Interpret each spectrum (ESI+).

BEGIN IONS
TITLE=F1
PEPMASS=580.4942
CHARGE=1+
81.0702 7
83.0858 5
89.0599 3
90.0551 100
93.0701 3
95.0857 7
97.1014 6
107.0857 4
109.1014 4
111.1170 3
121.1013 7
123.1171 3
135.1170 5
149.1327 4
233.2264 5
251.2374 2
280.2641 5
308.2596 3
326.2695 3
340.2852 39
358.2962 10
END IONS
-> The ion is C35H66NO5+. Class: Carboxylic acids and derivatives. It comes off at 11.7 min.
Peak assignments: 358.2962 C20H40NO4+ | 340.2852 C20H38NO3+ | 280.2641 C18H34NO+ | 233.2264 C17H29+ | 135.1170 C10H15+ | 121.1013 C9H13+ | 109.1014 C8H13+ | 97.1014 C7H13+ | 95.0857 C7H11+ | 90.0551 C3H8NO2+ | 83.0858 C6H11+ | 81.0702 C6H9+

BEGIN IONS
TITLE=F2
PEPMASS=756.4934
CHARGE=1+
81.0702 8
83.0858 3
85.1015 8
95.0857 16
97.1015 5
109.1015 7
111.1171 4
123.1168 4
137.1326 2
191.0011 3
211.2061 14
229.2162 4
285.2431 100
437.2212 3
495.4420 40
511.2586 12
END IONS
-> Head-group and chain ions give sulfoquinovosyldiacylglycerol: SQDG 14:0_14:0, C37H70O12S, [M+NH4]+. It comes off at 11.6 min.
Peak assignments: 511.2586 C23H43O10S+ | 495.4420 C31H59O4+ | 285.2431 C17H33O3+ | 211.2061 C14H27O+ | 123.1168 C9H15+ | 111.1171 C8H15+ | 109.1015 C8H13+ | 97.1015 C7H13+ | 95.0857 C7H11+ | 85.1015 C6H13+ | 81.0702 C6H9+

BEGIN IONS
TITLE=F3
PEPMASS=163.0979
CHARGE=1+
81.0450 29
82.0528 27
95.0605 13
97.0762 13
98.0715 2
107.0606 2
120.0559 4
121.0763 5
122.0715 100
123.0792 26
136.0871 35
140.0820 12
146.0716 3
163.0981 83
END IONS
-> The ion is C8H11N4+. It comes off at 11.7 min.
Peak assignments: 163.0981 precursor | 136.0871 C7H10N3+ | 123.0792 C6H9N3+• | 122.0715 C6H8N3+ | 121.0763 C7H9N2+ | 97.0762 C5H9N2+ | 95.0605 C5H7N2+ | 81.0450 C4H5N2+

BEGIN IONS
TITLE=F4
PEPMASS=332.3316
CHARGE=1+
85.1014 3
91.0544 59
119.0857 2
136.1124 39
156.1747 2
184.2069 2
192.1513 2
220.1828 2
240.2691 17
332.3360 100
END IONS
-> No confident match or formula. It comes off at 11.4 min.

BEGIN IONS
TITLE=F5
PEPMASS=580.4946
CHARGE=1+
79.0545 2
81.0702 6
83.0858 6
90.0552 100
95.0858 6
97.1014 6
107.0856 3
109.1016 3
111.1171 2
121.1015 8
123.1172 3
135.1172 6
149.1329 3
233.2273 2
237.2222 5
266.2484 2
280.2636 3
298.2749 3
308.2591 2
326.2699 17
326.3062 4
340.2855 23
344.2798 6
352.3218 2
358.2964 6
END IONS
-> The ion is C35H66NO5+. Class: Carboxylic acids and derivatives. It comes off at 11.5 min.
Peak assignments: 358.2964 C20H40NO4+ | 344.2798 C19H38NO4+ | 340.2855 C20H38NO3+ | 326.3062 C20H40NO2+ | 326.2699 C19H36NO3+ | 237.2222 C16H29O+ | 135.1172 C10H15+ | 121.1015 C9H13+ | 97.1014 C7H13+ | 95.0858 C7H11+ | 90.0552 C3H8NO2+ | 83.0858 C6H11+ | 81.0702 C6H9+

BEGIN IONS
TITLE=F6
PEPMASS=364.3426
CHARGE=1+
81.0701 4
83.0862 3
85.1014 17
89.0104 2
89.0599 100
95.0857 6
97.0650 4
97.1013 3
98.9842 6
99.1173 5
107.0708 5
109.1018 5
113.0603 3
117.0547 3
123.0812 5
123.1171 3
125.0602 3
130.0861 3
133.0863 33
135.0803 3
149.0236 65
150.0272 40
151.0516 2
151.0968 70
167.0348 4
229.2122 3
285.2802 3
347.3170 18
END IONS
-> C20H46NO4+; most likely C20H42O4 as [M+NH4]+. No structure assigned. Class: Organooxygen compounds. It comes off at 11.4 min.
Structure candidates for C20H42O4 [M+NH4]+, most likely first: 2-[2-(2-tetradecoxyethoxy)ethoxy]ethanol, CCCCCCCCCCCCCCOCCOCCOCCO, p=30% | none of these, p=70%
Peak assignments: 347.3170 C20H43O4+ | 151.0968 C6H15O4+ | 123.0812 C8H11O+ | 109.1018 C8H13+ | 107.0708 C4H11O3+ | 99.1173 C7H15+ | 95.0857 C7H11+ | 85.1014 C6H13+

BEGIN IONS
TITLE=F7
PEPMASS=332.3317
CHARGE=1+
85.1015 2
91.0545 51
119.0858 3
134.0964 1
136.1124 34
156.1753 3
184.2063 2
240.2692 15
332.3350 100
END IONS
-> No confident match or formula. It comes off at 11.6 min.

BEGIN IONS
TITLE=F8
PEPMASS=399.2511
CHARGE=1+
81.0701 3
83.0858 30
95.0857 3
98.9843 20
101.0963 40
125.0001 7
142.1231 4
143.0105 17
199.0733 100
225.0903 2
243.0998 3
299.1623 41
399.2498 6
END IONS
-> Putatively Tri(butoxyethyl)phosphate (C18H39O7P, [M+H]+): CCCCOCCOP(=O)(OCCOCCCC)OCCOCCCC. Belongs to Organic acids and derivatives / Organic phosphoric acids and derivatives. It comes off at 11.7 min.
Peak assignments: 399.2498 precursor | 299.1623 C12H28O6P+ (piece *OP(=O)(OCCOCCCC)OCCOCCCC) | 243.0998 C8H20O6P+ | 199.0733 C6H16O5P+ | 143.0105 C2H8O5P+ | 125.0001 C2H6O4P+ | 101.0963 C6H13O+ (piece *CCOCCCC) | 98.9843 H4O4P+ | 83.0858 C6H11+

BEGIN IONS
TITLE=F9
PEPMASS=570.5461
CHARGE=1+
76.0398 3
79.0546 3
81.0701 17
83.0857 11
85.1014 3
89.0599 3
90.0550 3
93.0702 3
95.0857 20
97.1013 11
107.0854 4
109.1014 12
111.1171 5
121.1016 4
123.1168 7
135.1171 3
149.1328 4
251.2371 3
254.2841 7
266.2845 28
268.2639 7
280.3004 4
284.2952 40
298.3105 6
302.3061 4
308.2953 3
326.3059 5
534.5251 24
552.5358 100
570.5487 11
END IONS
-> C35H72NO4+; most likely C35H71NO4 as [M+H]+. No structure assigned. It comes off at 11.7 min.
Peak assignments: 570.5487 precursor | 552.5358 C35H70NO3+ | 534.5251 C35H68NO2+ | 326.3059 C20H40NO2+ | 298.3105 C19H40NO+ | 284.2952 C18H38NO+ | 280.3004 C19H38N+ | 268.2639 C17H34NO+ | 266.2845 C18H36N+ | 254.2841 C17H36N+ | 123.1168 C9H15+ | 121.1016 C9H13+ | 111.1171 C8H15+ | 109.1014 C8H13+ | 97.1013 C7H13+ | 95.0857 C7H11+ | 83.0857 C6H11+ | 81.0701 C6H9+

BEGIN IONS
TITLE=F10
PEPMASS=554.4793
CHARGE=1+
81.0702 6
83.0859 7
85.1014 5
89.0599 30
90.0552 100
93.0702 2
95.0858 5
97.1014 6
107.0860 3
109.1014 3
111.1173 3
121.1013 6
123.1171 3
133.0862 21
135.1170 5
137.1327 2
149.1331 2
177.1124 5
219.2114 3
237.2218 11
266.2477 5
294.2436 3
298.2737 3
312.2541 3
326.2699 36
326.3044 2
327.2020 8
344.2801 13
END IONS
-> C33H64NO5+; most likely C33H63NO5 as [M+H]+. No structure assigned. Class: Carboxylic acids and derivatives. It comes off at 11.5 min.
Peak assignments: 344.2801 C19H38NO4+ | 326.2699 C19H36NO3+ | 266.2477 C17H32NO+ | 237.2218 C16H29O+ | 135.1170 C10H15+ | 121.1013 C9H13+ | 97.1014 C7H13+ | 95.0858 C7H11+ | 90.0552 C3H8NO2+ | 85.1014 C6H13+ | 83.0859 C6H11+ | 81.0702 C6H9+

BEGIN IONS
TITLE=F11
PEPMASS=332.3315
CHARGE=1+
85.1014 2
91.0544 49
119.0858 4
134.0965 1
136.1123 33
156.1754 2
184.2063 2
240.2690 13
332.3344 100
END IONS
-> Unassigned. It comes off at 11.7 min.

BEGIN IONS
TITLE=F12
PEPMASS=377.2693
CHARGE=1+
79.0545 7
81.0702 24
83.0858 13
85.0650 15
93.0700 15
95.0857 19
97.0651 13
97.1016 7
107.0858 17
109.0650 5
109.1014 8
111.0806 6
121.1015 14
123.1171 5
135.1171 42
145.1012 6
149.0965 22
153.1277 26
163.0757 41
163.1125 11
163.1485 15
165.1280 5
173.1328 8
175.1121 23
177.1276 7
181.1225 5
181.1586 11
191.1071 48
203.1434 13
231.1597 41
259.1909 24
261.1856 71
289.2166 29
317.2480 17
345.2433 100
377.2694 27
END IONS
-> The ion is C23H37O4+. It comes off at 11.5 min.
Peak assignments: 377.2694 precursor | 345.2433 C22H33O3+ | 317.2480 C21H33O2+ | 289.2166 C19H29O2+ | 261.1856 C17H25O2+ | 259.1909 C14H27O4+ | 231.1597 C12H23O4+ | 203.1434 C14H19O+ | 191.1071 C12H15O2+ | 181.1586 C12H21O+ | 181.1225 C11H17O2+ | 177.1276 C12H17O+ | 175.1121 C12H15O+ | 173.1328 C13H17+ | 165.1280 C11H17O+ | 163.1485 C12H19+ | 163.1125 C11H15O+ | 163.0757 C10H11O2+ | 153.1277 C10H17O+ | 149.0965 C10H13O+ | 145.1012 C11H13+ | 135.1171 C10H15+ | 123.1171 C9H15+ | 121.1015 C9H13+ | 111.0806 C7H11O+ | 109.1014 C8H13+ | 109.0650 C7H9O+ | 107.0858 C8H11+ | 97.1016 C7H13+ | 97.0651 C6H9O+ | 95.0857 C7H11+ | 93.0700 C7H9+ | 85.0650 C5H9O+ | 83.0858 C6H11+ | 81.0702 C6H9+ | 79.0545 C6H7+

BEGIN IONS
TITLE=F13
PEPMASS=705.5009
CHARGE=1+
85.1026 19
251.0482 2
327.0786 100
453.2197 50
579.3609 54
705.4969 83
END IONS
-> Not annotated. It comes off at 11.7 min.

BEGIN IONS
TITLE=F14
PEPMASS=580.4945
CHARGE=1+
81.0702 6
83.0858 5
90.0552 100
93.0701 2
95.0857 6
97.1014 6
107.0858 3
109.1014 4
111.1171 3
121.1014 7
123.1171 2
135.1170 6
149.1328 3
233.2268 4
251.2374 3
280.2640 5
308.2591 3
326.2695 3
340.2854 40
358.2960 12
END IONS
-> The ion is C35H66NO5+. Class: Carboxylic acids and derivatives. It comes off at 11.6 min.
Peak assignments: 358.2960 C20H40NO4+ | 340.2854 C20H38NO3+ | 280.2640 C18H34NO+ | 233.2268 C17H29+ | 135.1170 C10H15+ | 121.1014 C9H13+ | 97.1014 C7H13+ | 95.0857 C7H11+ | 90.0552 C3H8NO2+ | 83.0858 C6H11+ | 81.0702 C6H9+

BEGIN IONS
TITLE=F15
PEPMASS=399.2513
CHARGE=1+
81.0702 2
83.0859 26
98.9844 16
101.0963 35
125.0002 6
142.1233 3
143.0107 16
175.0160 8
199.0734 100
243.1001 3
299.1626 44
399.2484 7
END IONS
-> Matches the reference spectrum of Tri(butoxyethyl)phosphate. Formula C18H39O7P, ion [M+H]+, structure O(CCOCCCC)P(=O)(OCCOCCCC)OCCOCCCC. Class: Organic acids and derivatives / Organic phosphoric acids and derivatives. It comes off at 11.6 min.
Peak assignments: 399.2484 precursor | 299.1626 C12H28O6P+ (piece *OP(=O)(OCCOCCCC)OCCOCCCC) | 243.1001 C8H20O6P+ | 199.0734 C6H16O5P+ | 143.0107 C2H8O5P+ | 125.0002 C2H6O4P+ | 101.0963 C6H13O+ (piece *CCOCCCC) | 98.9844 H4O4P+ | 83.0859 C6H11+

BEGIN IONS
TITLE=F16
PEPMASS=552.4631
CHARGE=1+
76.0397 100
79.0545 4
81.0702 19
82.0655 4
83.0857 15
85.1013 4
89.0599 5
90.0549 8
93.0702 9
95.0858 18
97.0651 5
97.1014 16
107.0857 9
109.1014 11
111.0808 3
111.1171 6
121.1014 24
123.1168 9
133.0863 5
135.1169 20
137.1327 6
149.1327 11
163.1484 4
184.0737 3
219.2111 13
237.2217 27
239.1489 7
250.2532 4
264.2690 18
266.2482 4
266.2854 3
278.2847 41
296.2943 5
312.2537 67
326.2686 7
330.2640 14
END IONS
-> The ion is C33H62NO5+. Class: Carboxylic acids and derivatives. It comes off at 11.7 min.
Peak assignments: 330.2640 C18H36NO4+ | 326.2686 C19H36NO3+ | 312.2537 C18H34NO3+ | 296.2943 C19H38NO+ | 278.2847 C19H36N+ | 266.2482 C17H32NO+ | 264.2690 C18H34N+ | 250.2532 C17H32N+ | 237.2217 C16H29O+ | 219.2111 C16H27+ | 163.1484 C12H19+ | 149.1327 C11H17+ | 137.1327 C10H17+ | 135.1169 C10H15+ | 123.1168 C9H15+ | 121.1014 C9H13+ | 111.1171 C8H15+ | 109.1014 C8H13+ | 107.0857 C8H11+ | 97.1014 C7H13+ | 97.0651 C6H9O+ | 95.0858 C7H11+ | 93.0702 C7H9+ | 90.0549 C3H8NO2+ | 83.0857 C6H11+ | 81.0702 C6H9+ | 79.0545 C6H7+ | 76.0397 C2H6NO2+

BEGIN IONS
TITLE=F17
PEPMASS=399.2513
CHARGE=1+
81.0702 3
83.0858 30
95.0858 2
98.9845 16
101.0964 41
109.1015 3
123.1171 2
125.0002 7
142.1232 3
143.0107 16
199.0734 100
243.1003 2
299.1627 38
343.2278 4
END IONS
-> C18H39O7P, [M+H]+: Tri(butoxyethyl)phosphate or an isomer (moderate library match). CCCCOCCOP(=O)(OCCOCCCC)OCCOCCCC. Compound class: Organic acids and derivatives / Organic phosphoric acids and derivatives. It comes off at 11.5 min.
Peak assignments: 299.1627 C12H28O6P+ | 243.1003 C8H20O6P+ | 199.0734 C6H16O5P+ | 143.0107 C2H8O5P+ | 125.0002 C2H6O4P+ | 101.0964 C6H13O+ | 98.9845 H4O4P+ | 83.0858 C6H11+

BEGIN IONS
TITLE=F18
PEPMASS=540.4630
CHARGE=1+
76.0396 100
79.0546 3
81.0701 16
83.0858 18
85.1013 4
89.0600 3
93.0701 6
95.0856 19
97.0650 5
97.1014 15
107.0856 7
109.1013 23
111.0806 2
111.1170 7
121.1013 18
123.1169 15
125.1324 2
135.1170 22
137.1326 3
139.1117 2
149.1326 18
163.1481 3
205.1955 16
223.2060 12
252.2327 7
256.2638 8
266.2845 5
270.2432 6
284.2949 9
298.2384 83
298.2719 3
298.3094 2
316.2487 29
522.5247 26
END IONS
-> The ion is C32H62NO5+. Class: Carboxylic acids and derivatives. It comes off at 11.7 min.
Peak assignments: 316.2487 C17H34NO4+ | 298.2384 C17H32NO3+ | 284.2949 C18H38NO+ | 270.2432 C16H32NO2+ | 266.2845 C18H36N+ | 256.2638 C16H34NO+ | 252.2327 C16H30NO+ | 223.2060 C15H27O+ | 205.1955 C15H25+ | 149.1326 C11H17+ | 135.1170 C10H15+ | 123.1169 C9H15+ | 121.1013 C9H13+ | 111.1170 C8H15+ | 109.1013 C8H13+ | 107.0856 C8H11+ | 97.1014 C7H13+ | 97.0650 C6H9O+ | 95.0856 C7H11+ | 93.0701 C7H9+ | 83.0858 C6H11+ | 81.0701 C6H9+ | 76.0396 C2H6NO2+

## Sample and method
Source given for the study: environmental samples
MS platform: Q Exactive
Run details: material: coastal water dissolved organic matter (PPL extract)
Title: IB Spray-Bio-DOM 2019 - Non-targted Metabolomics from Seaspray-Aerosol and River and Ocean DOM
